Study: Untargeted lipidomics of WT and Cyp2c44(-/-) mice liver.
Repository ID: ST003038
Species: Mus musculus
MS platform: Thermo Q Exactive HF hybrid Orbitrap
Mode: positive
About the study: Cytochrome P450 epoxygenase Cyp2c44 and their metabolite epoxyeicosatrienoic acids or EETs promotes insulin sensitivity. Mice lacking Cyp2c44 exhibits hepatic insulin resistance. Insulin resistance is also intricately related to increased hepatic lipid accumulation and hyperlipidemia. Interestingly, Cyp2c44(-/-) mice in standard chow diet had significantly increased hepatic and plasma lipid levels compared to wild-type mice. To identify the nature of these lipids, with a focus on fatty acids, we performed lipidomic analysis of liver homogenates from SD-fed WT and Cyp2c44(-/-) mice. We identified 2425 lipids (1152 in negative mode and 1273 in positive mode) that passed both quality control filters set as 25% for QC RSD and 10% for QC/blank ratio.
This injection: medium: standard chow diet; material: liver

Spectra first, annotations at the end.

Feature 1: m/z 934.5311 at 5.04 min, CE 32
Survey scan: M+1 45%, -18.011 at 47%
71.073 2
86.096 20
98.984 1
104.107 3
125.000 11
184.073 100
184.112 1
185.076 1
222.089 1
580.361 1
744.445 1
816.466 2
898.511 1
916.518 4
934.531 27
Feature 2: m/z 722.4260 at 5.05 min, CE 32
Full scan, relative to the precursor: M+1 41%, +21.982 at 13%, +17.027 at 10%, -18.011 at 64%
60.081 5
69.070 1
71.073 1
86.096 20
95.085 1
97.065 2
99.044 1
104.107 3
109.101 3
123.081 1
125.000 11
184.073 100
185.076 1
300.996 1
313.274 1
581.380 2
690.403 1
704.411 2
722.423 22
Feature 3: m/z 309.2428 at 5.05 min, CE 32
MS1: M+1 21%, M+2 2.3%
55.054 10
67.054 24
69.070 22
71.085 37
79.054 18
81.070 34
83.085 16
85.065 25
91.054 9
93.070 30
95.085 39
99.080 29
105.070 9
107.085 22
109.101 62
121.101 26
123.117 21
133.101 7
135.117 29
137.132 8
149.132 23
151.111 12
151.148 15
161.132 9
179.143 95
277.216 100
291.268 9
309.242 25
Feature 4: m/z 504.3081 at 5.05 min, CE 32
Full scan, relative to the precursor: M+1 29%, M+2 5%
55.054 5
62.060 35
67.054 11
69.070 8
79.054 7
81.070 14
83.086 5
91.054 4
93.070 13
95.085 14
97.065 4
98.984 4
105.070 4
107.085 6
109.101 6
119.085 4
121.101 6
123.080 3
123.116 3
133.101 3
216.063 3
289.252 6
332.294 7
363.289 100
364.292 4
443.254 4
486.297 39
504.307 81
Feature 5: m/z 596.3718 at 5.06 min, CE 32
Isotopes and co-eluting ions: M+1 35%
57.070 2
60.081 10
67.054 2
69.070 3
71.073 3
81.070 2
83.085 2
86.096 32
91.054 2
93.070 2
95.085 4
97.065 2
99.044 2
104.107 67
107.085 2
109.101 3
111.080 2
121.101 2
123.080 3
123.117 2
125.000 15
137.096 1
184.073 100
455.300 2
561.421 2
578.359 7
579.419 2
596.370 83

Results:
1 (934.5311): Unknown.
2 (722.4260): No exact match. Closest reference: PC 28:3;O3 ([M+H]+ 720.4446), shifted by +1.9793 (+O -CH2). 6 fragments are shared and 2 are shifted. So [M+H]+ of C35H64NO12P. The formula is firmer than the structure.
Fragment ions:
86.096 C5H12N+
95.085 C7H11+
97.065 C6H9O+
99.044 C5H7O2+
104.107 C5H14NO+
109.101 C8H13+
125.000 C2H6O4P+
184.073 C5H15NO4P+
722.423 C35H65NO12P+ (precursor)
3 (309.2428): Ion formula C19H33O3+; adduct and structure open.
Fragment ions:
55.054 C4H7+
67.054 C5H7+
69.070 C5H9+
71.085 C5H11+
79.054 C6H7+
81.070 C6H9+
83.085 C6H11+
85.065 C5H9O+
91.054 C7H7+
93.070 C7H9+
95.085 C7H11+
99.080 C6H11O+
105.070 C8H9+
107.085 C8H11+
109.101 C8H13+
133.101 C10H13+
135.117 C10H15+
137.132 C10H17+
149.132 C11H17+
151.111 C10H15O+
151.148 C11H19+
161.132 C12H17+
179.143 C12H19O+
277.216 C18H29O2+ (CH4O lost)
309.242 C19H33O3+ (precursor)
4 (504.3081): Fragments are those of a lysophosphatidylethanolamine. Mass fits LPE 20:3, C25H46NO7P, as [M+H]+. Double-bond position and branching are not determined.
Fragment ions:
55.054 C4H7+
62.060 C2H8NO+
67.054 C5H7+
69.070 C5H9+
79.054 C6H7+
81.070 C6H9+
83.086 C6H11+
91.054 C7H7+
93.070 C7H9+
95.085 C7H11+
97.065 C6H9O+
98.984 H4O4P+
105.070 C8H9+
107.085 C8H11+
109.101 C8H13+
289.252 C20H33O+
332.294 C22H38NO+
363.289 C23H39O3+
443.254 C23H40O6P+ (C2H7NO lost)
486.297 C25H45NO6P+ (H2O lost)
504.307 C25H47NO7P+ (precursor)
5 (596.3718): Fragments are those of a lysophosphatidylcholine. Mass fits LPC 24:6, C32H54NO7P, as [M+H]+.
Fragment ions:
60.081 C3H10N+
86.096 C5H12N+
104.107 C5H14NO+
125.000 C2H6O4P+
184.073 C5H15NO4P+
578.359 C32H53NO6P+ (H2O lost)
596.370 C32H55NO7P+ (precursor)
